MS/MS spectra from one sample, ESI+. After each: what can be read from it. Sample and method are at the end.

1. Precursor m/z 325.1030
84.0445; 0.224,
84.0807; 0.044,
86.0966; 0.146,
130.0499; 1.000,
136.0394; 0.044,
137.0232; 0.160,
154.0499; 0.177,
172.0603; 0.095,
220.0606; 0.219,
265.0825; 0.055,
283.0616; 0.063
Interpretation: Main product ions: 220.0606 C11H10NO4+, 154.0499 C7H8NO3+, 130.0499 C5H8NO3+, 84.0445 C4H6NO+. Likely formula C14H16N2O7 ([M+H]+, ion C14H17N2O7+). Likely class: Carboxylic acids and derivatives. Confidence 0.97. Observed at 125 s.
Possible structures for C14H16N2O7 [M+H]+ (probability): CC(=O)NC(CCC(=O)Nc1ccc(O)c(C(=O)O)c1)C(=O)O (in silico): 0.15 | CC(=O)NC(CCC(=O)Nc1cc(O)cc(C(=O)O)c1)C(=O)O (in silico): 0.03 | none of these: 0.82

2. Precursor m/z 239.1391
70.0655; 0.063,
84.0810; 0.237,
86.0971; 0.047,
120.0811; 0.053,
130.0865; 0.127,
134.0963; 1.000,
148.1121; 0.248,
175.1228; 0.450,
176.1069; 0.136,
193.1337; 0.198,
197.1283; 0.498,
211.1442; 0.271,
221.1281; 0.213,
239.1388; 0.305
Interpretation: Fragment formulas: 197.1283 C10H17N2O2+, 175.1228 C11H15N2+, 134.0963 C9H12N+. Likely formula C12H18N2O3 ([M+H]+, ion C12H19N2O3+). Likely class: Carboxylic acids and derivatives. Confidence 0.95. Observed at 130 s.
Possible structures for C12H18N2O3 [M+H]+ (probability): CC(=O)NC(CCCCn1cccc1)C(=O)O (in silico): 0.13 | CC(=O)c1cccn1CCCCC(N)C(=O)O (in silico): 0.06 | none of these: 0.81

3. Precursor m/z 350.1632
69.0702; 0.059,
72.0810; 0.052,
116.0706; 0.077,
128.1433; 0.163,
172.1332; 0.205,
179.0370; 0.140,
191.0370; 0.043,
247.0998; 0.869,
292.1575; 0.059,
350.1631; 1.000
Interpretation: Fragments: 292.1575 C16H23ClN3+, 247.0998 C14H16ClN2+, 179.0370 C9H8ClN2+, 172.1332 C9H18NO2+, 128.1433 C8H18N+, 116.0706 C5H10NO2+. Likely formula C18H24ClN3O2 ([M+H]+, ion C18H25ClN3O2+). Likely class: Quinolines and derivatives. Confidence 0.99. Observed at 133 s.
Possible structures for C18H24ClN3O2 [M+H]+ (probability): CCN(CCCC(C)Nc1ccnc2cc(Cl)ccc12)CC(=O)O (in silico): 0.19 | none of these: 0.81

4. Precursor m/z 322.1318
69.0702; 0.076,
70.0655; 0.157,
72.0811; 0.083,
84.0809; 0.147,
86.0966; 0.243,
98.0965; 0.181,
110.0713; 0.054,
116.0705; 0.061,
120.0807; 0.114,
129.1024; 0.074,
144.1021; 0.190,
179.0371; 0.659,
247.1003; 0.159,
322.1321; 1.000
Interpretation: Fragment formulas: 247.1003 C14H16ClN2+, 179.0371 C9H8ClN2+, 144.1021 C7H14NO2+, 98.0965 C6H12N+, 86.0966 C5H12N+, 70.0655 C4H8N+. Likely formula C16H20ClN3O2 ([M+H]+, ion C16H21ClN3O2+). Likely class: Quinolines and derivatives. Confidence 0.98. Observed at 133 s.
Possible structures for C16H20ClN3O2 [M+H]+ (probability): CC(CCCNC(=O)CO)Nc1ccnc2cc(Cl)ccc12: 0.15 | CC(CCCNCC(=O)O)Nc1ccnc2cc(Cl)ccc12 (in silico): 0.13 | none of these: 0.72

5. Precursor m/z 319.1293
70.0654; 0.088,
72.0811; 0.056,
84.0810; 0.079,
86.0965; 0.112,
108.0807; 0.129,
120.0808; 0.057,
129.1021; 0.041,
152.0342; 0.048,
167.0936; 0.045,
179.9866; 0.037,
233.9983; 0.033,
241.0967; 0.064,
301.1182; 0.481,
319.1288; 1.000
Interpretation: Fragment formulas: 301.1182 C16H17N2O4+, 108.0807 C7H10N+, 86.0965 C5H12N+, 70.0654 C4H8N+. Formula C16H18N2O5 ([M+H]+), rings plus double bonds: 9. No structure assigned. Observed at 135 s.

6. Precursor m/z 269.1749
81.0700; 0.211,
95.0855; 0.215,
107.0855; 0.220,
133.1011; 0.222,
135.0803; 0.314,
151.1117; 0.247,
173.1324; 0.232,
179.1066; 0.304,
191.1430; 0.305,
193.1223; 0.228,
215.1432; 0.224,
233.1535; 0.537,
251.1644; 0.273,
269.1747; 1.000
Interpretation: Peaks explained: 233.1535 C15H21O2+, 135.0803 C9H11O+. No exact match. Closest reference: Verrucarol, CC1=CC2OC3CC(O)C(C)(C2(CO)CC1)C31CO1 ([M+H]+ 267.1591), shifted by +2.0157 (+H2). So [M+H]+ of C15H24O4. Treat the relationship as a lead only. Observed at 136 s.

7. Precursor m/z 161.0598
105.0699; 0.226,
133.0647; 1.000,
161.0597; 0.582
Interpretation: Assigned ions: 133.0647 C9H9O+, 105.0699 C8H9+. Ion formula C10H9O2+; adduct and structure open. Confidence 1.00. Observed at 137 s.

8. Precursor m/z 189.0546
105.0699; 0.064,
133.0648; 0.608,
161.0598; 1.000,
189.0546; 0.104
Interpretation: Fragment formulas: 161.0598 C10H9O2+, 133.0648 C9H9O+, 105.0699 C8H9+. Ion formula C11H9O3+; adduct and structure open. Confidence 1.00. Observed at 137 s.

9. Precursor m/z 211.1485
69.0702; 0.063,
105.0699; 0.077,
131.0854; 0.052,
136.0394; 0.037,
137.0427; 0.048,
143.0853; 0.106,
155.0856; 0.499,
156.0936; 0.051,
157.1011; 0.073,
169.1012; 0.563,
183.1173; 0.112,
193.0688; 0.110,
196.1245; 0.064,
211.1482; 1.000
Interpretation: Fragment formulas: 183.1173 C14H15+, 169.1012 C13H13+, 155.0856 C12H11+, 143.0853 C11H11+. Ion formula C16H19+; adduct and structure open. Confidence 0.99. Observed at 141 s.

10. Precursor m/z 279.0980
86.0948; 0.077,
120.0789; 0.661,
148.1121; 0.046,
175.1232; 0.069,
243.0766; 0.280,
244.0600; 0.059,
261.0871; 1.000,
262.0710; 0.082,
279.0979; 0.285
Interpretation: Fragments: 262.0710 C13H12NO5+, 261.0871 C13H13N2O4+, 244.0600 C13H10NO4+, 243.0766 C13H11N2O3+, 148.1121 C10H14N+. Ion formula C13H15N2O5+; adduct and structure open. Confidence 0.99. Observed at 141 s.

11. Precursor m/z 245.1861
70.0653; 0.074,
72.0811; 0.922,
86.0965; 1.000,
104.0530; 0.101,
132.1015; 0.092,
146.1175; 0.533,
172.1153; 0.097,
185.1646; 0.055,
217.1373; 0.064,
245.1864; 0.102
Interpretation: Peaks explained: 185.1646 C10H21N2O+, 146.1175 C7H16NO2+, 132.1015 C6H14NO2+, 86.0965 C5H12N+, 72.0811 C4H10N+, 70.0653 C4H8N+. Likely formula C12H24N2O3 ([M+H]+, ion C12H25N2O3+). Likely class: Carboxylic acids and derivatives. Confidence 0.98. Observed at 152 s.

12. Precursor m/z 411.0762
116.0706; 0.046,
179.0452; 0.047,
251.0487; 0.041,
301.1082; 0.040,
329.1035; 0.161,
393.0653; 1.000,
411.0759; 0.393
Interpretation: Fragments: 393.0653 C19H13N4O4S+, 329.1035 C19H13N4O2+, 179.0452 C8H7N2O3+. Likely formula C19H14N4O5S ([M+H]+, ion C19H15N4O5S+). Confidence 0.97. Observed at 152 s.

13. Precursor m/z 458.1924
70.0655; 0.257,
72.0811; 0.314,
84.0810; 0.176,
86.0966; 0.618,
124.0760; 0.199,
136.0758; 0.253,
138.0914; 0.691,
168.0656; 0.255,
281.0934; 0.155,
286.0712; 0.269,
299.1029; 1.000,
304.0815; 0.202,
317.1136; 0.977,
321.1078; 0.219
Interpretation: Likely formula C23H27N3O7 ([M+H]+, ion C23H28N3O7+). Confidence 0.75. Observed at 153 s.

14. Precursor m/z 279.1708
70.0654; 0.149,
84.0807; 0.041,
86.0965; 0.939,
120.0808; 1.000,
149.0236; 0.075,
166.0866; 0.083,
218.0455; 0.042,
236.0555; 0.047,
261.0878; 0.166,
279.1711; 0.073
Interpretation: Marker ions: 120.0808 phenylalanine immonium, 86.0965 leucine/isoleucine immonium. Formula C15H22N2O3, ion [M+H]+. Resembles H-Leu-Phe-OH (CC(C)CC(N)C(=O)NC(Cc1ccccc1)C(=O)O) but not peak for peak; possibly an isomer. Alternative with the same formula: H-Phe-Leu-OH (CC(C)CC(NC(=O)C(N)Cc1ccccc1)C(=O)O). Class: Organic acids and derivatives > Carboxylic acids and derivatives. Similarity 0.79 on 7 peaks. Observed at 155 s.

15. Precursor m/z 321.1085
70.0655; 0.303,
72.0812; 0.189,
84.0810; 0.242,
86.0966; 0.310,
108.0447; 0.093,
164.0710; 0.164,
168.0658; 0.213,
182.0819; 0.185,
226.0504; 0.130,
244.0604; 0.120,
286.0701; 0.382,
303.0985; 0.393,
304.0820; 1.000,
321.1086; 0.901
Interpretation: Peaks explained: 304.0820 C15H14NO6+, 303.0985 C15H15N2O5+, 286.0701 C15H12NO5+, 86.0966 C5H12N+, 84.0810 C5H10N+, 70.0655 C4H8N+. Ion formula C15H17N2O6+; adduct and structure open. Confidence 0.98. Observed at 157 s.

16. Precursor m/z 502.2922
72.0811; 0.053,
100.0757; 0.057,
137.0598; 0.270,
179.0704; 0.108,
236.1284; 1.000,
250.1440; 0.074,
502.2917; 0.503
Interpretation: Assigned ions: 236.1284 C13H18NO3+, 137.0598 C8H9O2+. Ion formula C27H40N3O6+; adduct and structure open. Likely class: Phenols. Confidence 1.00. Observed at 161 s.

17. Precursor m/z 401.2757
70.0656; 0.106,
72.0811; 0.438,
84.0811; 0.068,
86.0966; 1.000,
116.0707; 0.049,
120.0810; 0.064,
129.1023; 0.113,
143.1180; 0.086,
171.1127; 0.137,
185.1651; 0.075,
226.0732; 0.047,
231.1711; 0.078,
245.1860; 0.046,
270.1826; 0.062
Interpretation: Peaks explained: 86.0966 C5H12N+, 72.0811 C4H10N+. Likely formula C19H36N4O5 ([M+H]+, ion C19H37N4O5+). Likely class: Polypeptides. Confidence 0.98. Observed at 164 s.

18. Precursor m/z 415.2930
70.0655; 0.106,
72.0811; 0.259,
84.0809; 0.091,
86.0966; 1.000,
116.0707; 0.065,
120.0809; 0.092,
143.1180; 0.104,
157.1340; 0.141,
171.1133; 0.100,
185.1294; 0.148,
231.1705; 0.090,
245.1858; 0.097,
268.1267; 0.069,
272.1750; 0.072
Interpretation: Likely formula C20H38N4O5 ([M+H]+, ion C20H39N4O5+). Likely class: Polypeptides. Confidence 0.91. Observed at 164 s.
Possible structures for C20H38N4O5 [M+H]+ (probability): CCC(C)C(NC(=O)C(NC(=O)C(NC(=O)C(C)N)C(C)CC)C(C)C)C(=O)O (in silico): 0.07 | CCC(C)C(NC(=O)C(C)N)C(=O)NC(C(=O)NC(CC(C)C)C(=O)O)C(C)C (in silico): 0.03 | none of these: 0.90

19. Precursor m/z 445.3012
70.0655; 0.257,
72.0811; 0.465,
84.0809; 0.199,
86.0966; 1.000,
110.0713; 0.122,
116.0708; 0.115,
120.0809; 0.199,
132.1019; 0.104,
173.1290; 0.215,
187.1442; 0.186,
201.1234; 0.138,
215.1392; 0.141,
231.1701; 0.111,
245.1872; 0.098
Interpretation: Peaks explained: 173.1290 C8H17N2O2+, 120.0809 C8H10N+, 86.0966 C5H12N+, 84.0809 C5H10N+, 72.0811 C4H10N+, 70.0655 C4H8N+. Likely formula C21H40N4O6 ([M+H]+, ion C21H41N4O6+). Confidence 0.94. Observed at 167 s.

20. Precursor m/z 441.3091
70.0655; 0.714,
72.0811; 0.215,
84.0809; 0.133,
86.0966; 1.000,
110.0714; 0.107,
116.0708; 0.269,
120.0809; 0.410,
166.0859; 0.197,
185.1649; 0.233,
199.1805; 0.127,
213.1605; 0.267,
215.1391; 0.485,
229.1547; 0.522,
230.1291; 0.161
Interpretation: Fragment formulas: 229.1547 C11H21N2O3+, 215.1391 C10H19N2O3+, 86.0966 C5H12N+, 70.0655 C4H8N+. Likely formula C22H40N4O5 ([M+H]+, ion C22H41N4O5+). Likely class: Polypeptides. Confidence 0.96. Observed at 168 s.

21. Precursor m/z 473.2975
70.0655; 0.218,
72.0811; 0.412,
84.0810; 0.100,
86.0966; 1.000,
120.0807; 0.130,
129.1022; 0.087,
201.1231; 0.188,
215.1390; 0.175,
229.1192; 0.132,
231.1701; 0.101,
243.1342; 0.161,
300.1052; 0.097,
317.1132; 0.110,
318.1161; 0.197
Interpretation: Assigned ions: 86.0966 C5H12N+, 72.0811 C4H10N+, 70.0655 C4H8N+. Likely formula C22H40N4O7 ([M+H]+, ion C22H41N4O7+). Confidence 0.97. Observed at 168 s.

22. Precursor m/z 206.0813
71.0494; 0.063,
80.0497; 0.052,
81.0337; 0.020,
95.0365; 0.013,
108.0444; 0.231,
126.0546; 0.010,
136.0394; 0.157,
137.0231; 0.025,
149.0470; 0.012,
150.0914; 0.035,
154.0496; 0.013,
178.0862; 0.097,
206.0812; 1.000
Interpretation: Assigned ions: 178.0862 C10H12NO2+, 136.0394 C7H6NO2+, 108.0444 C6H6NO+, 71.0494 C4H7O+. Ion formula C11H12NO3+; adduct and structure open. Confidence 1.00. Observed at 171 s.

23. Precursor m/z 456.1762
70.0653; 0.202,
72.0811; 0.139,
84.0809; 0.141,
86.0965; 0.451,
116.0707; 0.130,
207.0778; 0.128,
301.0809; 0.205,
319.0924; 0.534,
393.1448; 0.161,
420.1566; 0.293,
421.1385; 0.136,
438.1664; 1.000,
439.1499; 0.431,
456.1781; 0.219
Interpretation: Assigned ions: 439.1499 C23H23N2O7+, 438.1664 C23H24N3O6+, 420.1566 C23H22N3O5+, 319.0924 C15H15N2O6+, 301.0809 C15H13N2O5+, 86.0965 C5H12N+. Ion formula C23H26N3O7+; adduct and structure open. Confidence 0.99. Observed at 174 s.
Possible structures for C23H25N3O7 [M+H]+ (probability): CN(C)c1ccc(O)c2c(O)c3c(cc12)CC1C(N(C)C)C(=O)C(C(N)=O)=C(O)C1(O)C3=O: 0.12 | NC(=O)C1=C(O)C2(O)C(=O)C3=C(O)c4c(O)ccc(N5CCCC5)c4CC3CC2C(N)C1=O: 0.07 | none of these: 0.81

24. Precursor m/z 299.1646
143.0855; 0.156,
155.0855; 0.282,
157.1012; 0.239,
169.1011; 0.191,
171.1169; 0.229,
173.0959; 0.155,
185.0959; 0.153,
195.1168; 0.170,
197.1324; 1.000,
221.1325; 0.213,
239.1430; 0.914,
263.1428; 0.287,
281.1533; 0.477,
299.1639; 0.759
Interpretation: Main product ions: 239.1430 C17H19O+, 197.1324 C15H17+. Ion formula C19H23O3+; adduct and structure open. Confidence 1.00. Observed at 179 s.

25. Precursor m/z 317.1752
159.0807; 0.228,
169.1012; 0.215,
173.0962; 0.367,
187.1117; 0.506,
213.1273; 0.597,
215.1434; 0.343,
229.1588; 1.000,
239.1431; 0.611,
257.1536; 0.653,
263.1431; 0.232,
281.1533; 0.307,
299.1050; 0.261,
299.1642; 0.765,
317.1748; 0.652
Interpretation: Ion formula C19H25O4+; adduct and structure open. Confidence 0.99. Observed at 179 s.

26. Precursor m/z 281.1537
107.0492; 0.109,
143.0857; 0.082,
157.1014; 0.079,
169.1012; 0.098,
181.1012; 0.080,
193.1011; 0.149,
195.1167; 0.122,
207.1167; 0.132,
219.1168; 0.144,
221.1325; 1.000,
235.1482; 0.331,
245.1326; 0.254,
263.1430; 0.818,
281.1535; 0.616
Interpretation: Ion formula C19H21O2+; adduct and structure open. Confidence 1.00. May be an in-source fragment of scan 24. Observed at 180 s.

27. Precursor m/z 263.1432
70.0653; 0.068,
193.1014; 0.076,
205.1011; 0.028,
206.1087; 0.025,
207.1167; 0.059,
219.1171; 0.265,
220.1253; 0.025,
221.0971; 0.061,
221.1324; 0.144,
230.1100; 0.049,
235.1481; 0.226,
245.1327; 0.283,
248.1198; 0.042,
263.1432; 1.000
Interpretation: Fragments: 245.1327 C19H17+, 235.1481 C18H19+, 221.1324 C17H17+, 219.1171 C17H15+. Formula only (level 4): ion C19H19O+; adduct uncertain. May be an in-source fragment of scan 24. Observed at 180 s.

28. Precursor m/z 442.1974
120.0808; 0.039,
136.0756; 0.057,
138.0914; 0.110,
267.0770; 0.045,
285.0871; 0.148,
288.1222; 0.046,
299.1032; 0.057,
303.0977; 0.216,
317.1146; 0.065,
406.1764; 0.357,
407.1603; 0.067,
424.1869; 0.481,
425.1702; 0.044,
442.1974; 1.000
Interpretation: Fragment formulas: 424.1869 C23H26N3O5+, 406.1764 C23H24N3O4+, 303.0977 C15H15N2O5+. Likely formula C23H27N3O6 ([M+H]+, ion C23H28N3O6+). Confidence 0.84. Observed at 181 s.

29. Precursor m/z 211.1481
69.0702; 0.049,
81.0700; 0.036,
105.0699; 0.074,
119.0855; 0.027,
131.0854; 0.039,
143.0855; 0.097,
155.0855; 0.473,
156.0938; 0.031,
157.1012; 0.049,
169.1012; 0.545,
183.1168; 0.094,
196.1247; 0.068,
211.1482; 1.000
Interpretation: Assigned ions: 169.1012 C13H13+, 155.0855 C12H11+. Ion formula C16H19+; adduct and structure open. Confidence 0.99. Observed at 181 s.

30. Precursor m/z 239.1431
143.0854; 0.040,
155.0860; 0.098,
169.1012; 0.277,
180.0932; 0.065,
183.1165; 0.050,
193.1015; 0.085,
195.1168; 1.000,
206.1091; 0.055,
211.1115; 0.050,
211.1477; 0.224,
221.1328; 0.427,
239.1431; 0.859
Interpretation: Assigned ions: 221.1328 C17H17+, 195.1168 C15H15+. Ion formula C17H19O+; adduct and structure open. Confidence 0.99. Observed at 181 s.

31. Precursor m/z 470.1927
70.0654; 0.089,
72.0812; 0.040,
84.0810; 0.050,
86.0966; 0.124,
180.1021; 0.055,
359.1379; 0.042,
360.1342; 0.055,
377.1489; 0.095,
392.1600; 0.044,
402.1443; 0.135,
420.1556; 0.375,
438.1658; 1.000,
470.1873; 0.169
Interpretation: Main product ions: 438.1658 C23H24N3O6+, 420.1556 C23H22N3O5+, 402.1443 C23H20N3O4+, 86.0966 C5H12N+. Likely formula C24H27N3O7 ([M+H]+, ion C24H28N3O7+). Confidence 0.95. Observed at 182 s.

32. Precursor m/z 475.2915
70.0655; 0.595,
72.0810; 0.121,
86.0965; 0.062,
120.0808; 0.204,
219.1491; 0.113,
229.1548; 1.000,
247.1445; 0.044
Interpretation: Fragments: 229.1548 C11H21N2O3+, 70.0655 C4H8N+. Ion formula C25H39N4O5+; adduct and structure open. Likely class: Polypeptides. Confidence 1.00. Observed at 182 s.

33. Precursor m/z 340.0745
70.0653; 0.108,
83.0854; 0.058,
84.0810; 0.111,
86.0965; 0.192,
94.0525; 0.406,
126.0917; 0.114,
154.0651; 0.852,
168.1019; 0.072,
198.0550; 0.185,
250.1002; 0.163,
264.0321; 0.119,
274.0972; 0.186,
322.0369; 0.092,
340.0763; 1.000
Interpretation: Main product ions: 274.0972 C17H12N3O+, 198.0550 C12H8NO2+. Likely formula C17H13N3O3S ([M+H]+, ion C17H14N3O3S+). Confidence 0.92. Observed at 183 s.
Possible structures for C17H13N3O3S [M+H]+ (probability): 1-methyl-2-oxo-N-(2-pyridinyl)-6-benzo[cd]indolesulfonamide, CN1C(=O)c2cccc3c(S(=O)(=O)Nc4ccccn4)ccc1c23: 0.46 | none of these: 0.54

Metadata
Species: Homo sapiens
Mass spectrometer: Q Exactive
Sample metadata: clinical group: rheumatoid arthritis; time: day 0 of diet; treatment: Rox diet; material: feces
Dataset: Pilot Data - Human Rheumatoid arthritis
MassIVE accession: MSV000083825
